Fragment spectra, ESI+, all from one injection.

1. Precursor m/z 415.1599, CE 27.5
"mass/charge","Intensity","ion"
"69.034","162","C4H5O+"
"79.055","260","C6H7+"
"81.034","158","C5H5O+"
"81.071","283","C6H9+"
"91.055","303","C7H7+"
"93.070","738","C7H9+"
"95.086","158","C7H11+"
"97.029","213","C5H5O2+"
"105.070","236","C8H9+"
"107.086","266","C8H11+"
"109.029","143","C6H5O2+"
"109.065","158","C7H9O+"
"121.102","999","C9H13+"
"127.039","175","C6H7O3+"
"131.086","158","C10H11+"
"149.096","373","C10H13O+"
"167.107","119","C10H15O2+"
"415.157","299","C19H27O10+ (precursor)"
What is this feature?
The ion is C19H27O10+. (p = 0.99).

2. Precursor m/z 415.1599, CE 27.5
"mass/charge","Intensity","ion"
"69.034","139","C4H5O+"
"79.055","283","C6H7+"
"81.034","118","C5H5O+"
"81.071","250","C6H9+"
"83.050","109","C5H7O+"
"91.055","157","C7H7+"
"93.070","422","C7H9+"
"95.086","142","C7H11+"
"97.029","209","C5H5O2+"
"105.070","170","C8H9+"
"107.086","240","C8H11+"
"109.029","204","C6H5O2+"
"109.065","97","C7H9O+"
"121.101","999","C9H13+"
"127.039","149","C6H7O3+"
"149.096","242","C10H13O+"
"163.039","114","C9H7O3+"
"195.066","118","C10H11O4+"
Identity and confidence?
The ion is C19H27O10+. (p = 0.99).

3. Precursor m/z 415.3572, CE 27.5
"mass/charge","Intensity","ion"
"55.055","140","C4H7+"
"57.071","145","C4H9+"
"69.071","193","C5H9+"
"81.071","314","C6H9+"
"93.071","168","C7H9+"
"95.086","346","C7H11+"
"97.065","906","C6H9O+"
"107.086","149","C8H11+"
"109.065","165","C7H9O+"
"109.101","183","C8H13+"
"119.086","417","C9H11+"
"121.065","293","C8H9O+"
"149.097","265","C10H13O+"
"159.117","178","C12H15+"
"177.128","419","C12H17O+"
"379.334","147",""
"397.347","767","C28H45O+"
"415.357","999","C28H47O2+ (precursor)"
Which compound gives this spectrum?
Ion C28H47O2+, likely [M+H]+ of C28H46O2; structure open. Class: Steroids and steroid derivatives. (p = 0.92).
Possible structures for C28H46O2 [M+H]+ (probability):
CC(C)C(C)C(O)CC(C)C1CCC2C3CC=C4CC(=O)CCC4(C)C3CCC12C (in silico), p=0.07
22-hydroxycampest-4-en-3-one, CC(C)C(C)CC(O)C(C)C1CCC2C3CCC4=CC(=O)CCC4(C)C3CCC12C, p=0.07
CCCCCCCCC1CC2=CC(=O)CCC2(C)C2CCC3(C)C(CCC3(C)O)C12, p=0.05
something else, p=0.81

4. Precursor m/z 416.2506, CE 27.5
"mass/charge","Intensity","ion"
"69.071","80","C5H9+"
"70.066","55","C4H8N+"
"72.082","65","C4H10N+"
"86.097","999","C5H12N+"
"87.056","124","C3H7N2O+"
"98.024","78","C4H4NO2+"
"99.056","156","C4H7N2O+"
"113.071","134","C5H9N2O+"
"115.051","46","C4H7N2O2+"
"121.029","61","C7H5O2+"
"124.040","83","C6H6NO2+"
"141.066","195","C6H9N2O2+"
"158.093","416","C6H12N3O2+"
"186.087","366","C7H12N3O3+"
"231.171","156","C11H23N2O3+"
"240.134","79","C11H18N3O3+"
"282.145","55","C13H20N3O4+"
"299.172","339","C13H23N4O4+"
What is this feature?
Ion C18H34N5O6+, likely [M+H]+ of C18H33N5O6; structure open. (p = 0.97).
Possible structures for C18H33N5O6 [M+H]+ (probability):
CCC(C)C(NC(=O)C(C)NC(=O)C(N)CC(N)=O)C(=O)NC(C(=O)O)C(C)C (in silico), p=0.14
CC(C)CC(NC(=O)C(C)NC(=O)C(N)CC(N)=O)C(=O)NC(C(=O)O)C(C)C (in silico), p=0.04
something else, p=0.82

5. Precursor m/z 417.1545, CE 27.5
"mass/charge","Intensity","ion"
"78.047","37",""
"85.029","27",""
"107.050","29",""
"115.054","33",""
"117.070","60","C9H9+"
"123.044","86","C7H7O2+"
"124.052","27",""
"145.065","94","C10H9O+"
"155.060","27",""
"167.070","999","C9H11O3+"
"169.122","31",""
"173.060","158","C11H9O2+"
"181.050","206","C9H9O4+"
"205.086","32",""
"233.081","76","C13H13O4+"
"235.097","38",""
"387.144","150","C21H23O7+"
"417.154","294","C22H25O8+ (precursor)"
What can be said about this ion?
The ion is C22H25O8+. (p = 0.99).
Possible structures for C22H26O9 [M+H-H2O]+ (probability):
Ciwujiatone, COc1cc(C(=O)C2COC(c3cc(OC)c(O)c(OC)c3)C2CO)cc(OC)c1O, p=0.34
something else, p=0.66

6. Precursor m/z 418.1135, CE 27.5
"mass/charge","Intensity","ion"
"70.066","14",""
"86.097","18",""
"89.039","121","C7H5+"
"107.050","31",""
"117.034","125","C8H5O+"
"135.044","271","C8H7O2+"
"145.029","166","C9H5O2+"
"148.040","42","C8H6NO2+"
"153.079","35",""
"154.086","24",""
"163.039","999","C9H7O3+"
"166.087","28",""
"182.081","26",""
"192.066","49","C10H10NO3+"
"210.076","61","C10H12NO4+"
"228.087","34",""
"238.071","94","C11H12NO5+"
"256.082","523","C11H14NO6+"
Best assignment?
Best ion formula, uncertain: C20H20NO9+. (p = 0.86).

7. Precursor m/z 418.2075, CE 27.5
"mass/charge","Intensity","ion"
"56.965","12",""
"62.087","12",""
"64.006","11",""
"70.066","17",""
"72.977","11",""
"79.055","13",""
"85.029","19",""
"97.029","12",""
"98.976","15",""
"103.055","71","C8H7+"
"107.050","19",""
"120.081","999",""
"131.049","26",""
"149.060","20",""
"166.087","475","C9H12NO2+"
"227.067","17",""
"237.028","15",""
"282.851","10",""
Annotation?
Precursor ion composition C19H32NO9+; no structure assigned.

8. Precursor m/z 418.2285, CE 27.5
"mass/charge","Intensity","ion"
"60.045","20",""
"69.034","36",""
"70.000","47",""
"81.034","28",""
"85.029","79","C4H5O2+"
"89.060","702","C4H9O2+"
"97.029","34",""
"106.029","38",""
"107.071","24",""
"109.029","23",""
"124.040","38",""
"127.039","44","C6H7O3+"
"133.086","390","C6H13O3+"
"151.097","26",""
"177.112","61","C8H17O4+"
"195.123","30",""
"239.149","999","C10H23O6+"
"268.082","23",""
Best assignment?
Ion C16H36NO11+, likely [M+NH4]+ of C16H32O11; structure open. Class: Organooxygen compounds. (p = 0.98).
Possible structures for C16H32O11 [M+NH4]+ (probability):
OCCOCCOCCOCCOCCOC1OC(CO)C(O)C(O)C1O (in silico), p=0.20
something else, p=0.80

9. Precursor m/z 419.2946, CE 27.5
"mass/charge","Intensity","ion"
"93.071","252","C7H9+"
"95.086","296","C7H11+"
"99.081","204","C6H11O+"
"105.070","317","C8H9+"
"107.086","276","C8H11+"
"111.081","289","C7H11O+"
"119.086","396","C9H11+"
"131.086","313","C10H11+"
"133.101","230","C10H13+"
"145.101","299","C11H13+"
"157.101","215","C12H13+"
"159.117","253","C12H15+"
"171.117","198","C13H15+"
"173.133","273","C13H17+"
"183.117","231","C14H15+"
"185.133","356","C14H17+"
"401.283","281",""
"419.294","999","C29H39O2+ (precursor)"
What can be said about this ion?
Best ion formula, uncertain: C29H39O2+. (p = 0.64).

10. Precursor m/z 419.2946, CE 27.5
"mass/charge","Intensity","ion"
"81.071","225","C6H9+"
"91.055","200","C7H7+"
"93.071","235","C7H9+"
"95.086","345","C7H11+"
"105.070","345","C8H9+"
"107.086","398","C8H11+"
"109.102","209","C8H13+"
"119.086","336","C9H11+"
"131.086","182","C10H11+"
"133.101","264","C10H13+"
"145.101","238","C11H13+"
"157.102","254","C12H13+"
"159.117","192","C12H15+"
"199.112","418","C14H15O+"
"201.128","502","C14H17O+"
"203.143","212","C14H19O+"
"401.284","238","C29H37O+"
"419.293","999","C29H39O2+ (precursor)"
Annotation?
Best ion formula, uncertain: C29H39O2+. (p = 0.83).

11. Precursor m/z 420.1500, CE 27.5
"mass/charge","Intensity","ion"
"69.034","149","C4H5O+"
"78.035","117","C5H4N+"
"81.034","158","C5H5O+"
"85.029","83","C4H5O2+"
"96.045","59","C5H6NO+"
"97.029","81","C5H5O2+"
"99.045","29",""
"106.029","477","C6H4NO+"
"109.029","64","C6H5O2+"
"124.040","999","C6H6NO2+"
"127.039","75","C6H7O3+"
"219.017","36",""
"232.060","31",""
"237.029","30",""
"250.072","164",""
"258.074","32",""
"268.082","683","C12H14NO6+"
"321.085","36",""
Annotation?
Ion C17H26NO11+, likely [M+H]+ of C17H25NO11; structure open. Class: Fatty Acyls. (p = 0.99).
Possible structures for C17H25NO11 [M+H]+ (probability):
O=C(OCC1OC(OCC(O)C(O)C(O)CO)C(O)C(O)C1O)c1cccnc1 (in silico), p=0.16
O=C(OCC1OC(OC(C(O)CO)C(O)CO)C(O)C(O)C1O)c1cccnc1 (in silico), p=0.03
O=C(OCC1OC(OC(CO)C(O)C(O)CO)C(O)C(O)C1O)c1cccnc1 (in silico), p=0.03
something else, p=0.78

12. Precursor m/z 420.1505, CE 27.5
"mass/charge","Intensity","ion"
"57.034","26",""
"69.034","54","C4H5O+"
"70.066","50",""
"81.034","42","C5H5O+"
"85.029","89","C4H5O2+"
"97.029","25",""
"107.050","999","C7H7O+"
"127.039","143","C6H7O3+"
"137.060","164","C8H9O2+"
"141.019","27",""
"147.045","29",""
"153.055","46","C8H9O3+"
"163.111","26",""
"181.050","27",""
"205.123","64","C13H17O2+"
"209.081","408","C11H13O4+"
"223.133","49","C13H19O3+"
"227.091","143","C11H15O5+"
Annotation?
Ion C17H26NO11+, likely [M+NH4]+ of C17H22O11; structure open. Class: Organooxygen compounds. (p = 0.95).

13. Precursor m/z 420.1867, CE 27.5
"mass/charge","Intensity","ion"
"81.034","197","C5H5O+"
"91.055","150","C7H7+"
"107.086","85","C8H11+"
"109.029","95","C6H5O2+"
"117.070","999","C9H9+"
"119.086","100","C9H11+"
"131.086","117","C10H11+"
"135.081","142","C9H11O+"
"149.097","136","C10H13O+"
"159.081","106","C11H11O+"
"163.076","288","C10H11O2+"
"177.091","255","C11H13O2+"
"195.102","212","C11H15O3+"
"205.086","108","C12H13O3+"
"223.097","226","C12H15O4+"
"241.107","375","C12H17O5+"
"367.139","124","C18H23O8+"
"385.150","132","C18H25O9+"
Which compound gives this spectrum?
Ion C18H30NO10+, likely [M+NH4]+ of C18H26O10; structure open. (p = 0.99).

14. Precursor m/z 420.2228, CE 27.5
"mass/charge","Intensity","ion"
"67.055","71","C5H7+"
"69.034","45","C4H5O+"
"69.071","74","C5H9+"
"79.055","90","C6H7+"
"81.034","44","C5H5O+"
"81.071","999","C6H9+"
"85.029","89","C4H5O2+"
"87.007","34",""
"91.054","41","C7H7+"
"93.070","35",""
"95.086","189","C7H11+"
"97.029","60","C5H5O2+"
"105.019","46","C3H5O4+"
"105.071","44","C8H9+"
"127.039","89","C6H7O3+"
"137.132","219","C10H17+"
"145.050","71","C6H9O4+"
"231.050","64","C9H11O7+"
Which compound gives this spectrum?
Ion C19H34NO9+, likely [M+NH4]+ of C19H30O9; structure open. (p = 0.96).
Possible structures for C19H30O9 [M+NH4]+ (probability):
C=CC(C)(CCC=C(C)C)OC1OC(COC(=O)CC(=O)O)C(O)C(O)C1O, p=0.44
CC(C)=CCCC(C)=CCOC1OC(COC(=O)CC(=O)O)C(O)C(O)C1O, p=0.33
something else, p=0.23

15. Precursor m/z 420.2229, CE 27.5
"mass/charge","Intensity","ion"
"57.071","19",""
"67.055","44","C5H7+"
"69.034","35",""
"69.071","43","C5H9+"
"79.055","85","C6H7+"
"81.034","27",""
"81.071","999","C6H9+"
"85.029","74","C4H5O2+"
"87.008","36",""
"95.086","213","C7H11+"
"97.029","63","C5H5O2+"
"105.019","59","C3H5O4+"
"109.029","31",""
"109.102","21",""
"127.039","88","C6H7O3+"
"137.133","193","C10H17+"
"145.050","57","C6H9O4+"
"231.049","31",""
What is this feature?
Ion C19H34NO9+, likely [M+NH4]+ of C19H30O9; structure open. (p = 0.99).
Possible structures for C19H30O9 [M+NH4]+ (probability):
CC(C)=CCCC(C)=CCOC1OC(COC(=O)CC(=O)O)C(O)C(O)C1O, p=0.20
C=CC(C)(CCC=C(C)C)OC1OC(COC(=O)CC(=O)O)C(O)C(O)C1O, p=0.16
something else, p=0.64

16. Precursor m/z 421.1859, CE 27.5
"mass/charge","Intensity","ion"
"69.034","59","C4H5O+"
"79.055","71","C6H7+"
"81.071","60","C6H9+"
"91.055","75","C7H7+"
"105.070","108","C8H9+"
"107.050","50","C7H7O+"
"107.086","225","C8H11+"
"109.102","75","C8H13+"
"119.086","50","C9H11+"
"121.102","125","C9H13+"
"122.073","80",""
"127.039","137","C6H7O3+"
"133.101","999","C10H13+"
"135.081","83","C9H11O+"
"137.096","581","C9H13O+"
"149.133","75","C11H17+"
"173.133","63","C13H17+"
"191.143","428","C13H19O+"
Which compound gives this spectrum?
The ion is C22H29O8+. (p = 0.93).

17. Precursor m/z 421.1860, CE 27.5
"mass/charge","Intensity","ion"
"69.034","65","C4H5O+"
"79.055","57","C6H7+"
"81.071","65","C6H9+"
"91.055","60","C7H7+"
"93.070","49","C7H9+"
"105.070","83","C8H9+"
"107.050","46","C7H7O+"
"107.086","231","C8H11+"
"109.102","62","C8H13+"
"121.102","106","C9H13+"
"122.073","64",""
"127.039","158","C6H7O3+"
"133.101","999","C10H13+"
"135.081","81","C9H11O+"
"137.096","554","C9H13O+"
"149.133","69","C11H17+"
"173.133","74","C13H17+"
"191.143","451","C13H19O+"
Identity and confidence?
The ion is C22H29O8+. (p = 0.93).

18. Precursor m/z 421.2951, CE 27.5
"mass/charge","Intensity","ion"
"57.071","398","C4H9+"
"67.055","230","C5H7+"
"81.071","449","C6H9+"
"85.066","199","C5H9O+"
"91.055","176","C7H7+"
"93.071","222","C7H9+"
"95.086","361","C7H11+"
"105.070","236","C8H9+"
"107.086","326","C8H11+"
"109.065","234","C7H9O+"
"109.102","192","C8H13+"
"119.086","234","C9H11+"
"133.102","203","C10H13+"
"137.060","235","C8H9O2+"
"145.101","182","C11H13+"
"347.258","999","C22H35O3+"
"365.269","205","C22H37O4+"
"421.297","617","C25H41O5+ (precursor)"
Annotation?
The ion is C25H41O5+. (p = 0.98).

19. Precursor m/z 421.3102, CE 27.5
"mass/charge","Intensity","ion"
"81.071","233","C6H9+"
"95.086","328","C7H11+"
"105.070","257","C8H9+"
"107.086","328","C8H11+"
"109.102","263","C8H13+"
"119.086","409","C9H11+"
"121.102","283","C9H13+"
"133.101","245","C10H13+"
"145.101","269","C11H13+"
"147.081","240","C10H11O+"
"161.096","242","C11H13O+"
"199.112","359","C14H15O+"
"201.128","629","C14H17O+"
"203.143","999","C14H19O+"
"205.159","227","C14H21O+"
"215.143","476","C15H19O+"
"217.159","245","C15H21O+"
"421.309","703","C29H41O2+ (precursor)"
Identity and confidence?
The ion is C29H41O2+. (p = 0.94).

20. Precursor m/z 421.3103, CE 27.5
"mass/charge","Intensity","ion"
"81.071","204","C6H9+"
"91.055","153","C7H7+"
"93.071","188","C7H9+"
"95.086","304","C7H11+"
"105.070","255","C8H9+"
"107.086","329","C8H11+"
"109.102","208","C8H13+"
"119.086","309","C9H11+"
"121.101","207","C9H13+"
"131.086","136","C10H11+"
"133.101","270","C10H13+"
"145.101","188","C11H13+"
"159.117","164","C12H15+"
"161.096","318","C11H13O+"
"201.128","272","C14H17O+"
"203.143","999","C14H19O+"
"231.174","150","C16H23O+"
"421.310","503","C29H41O2+ (precursor)"
Identity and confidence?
The ion is C29H41O2+. (p = 1.00).

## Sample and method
Source given for the study: Perilla frutescens
Mass spectrometer: Q Exactive
Title: Reference metabolome of Perilla frutescens, several tissues, redundant spectra removed
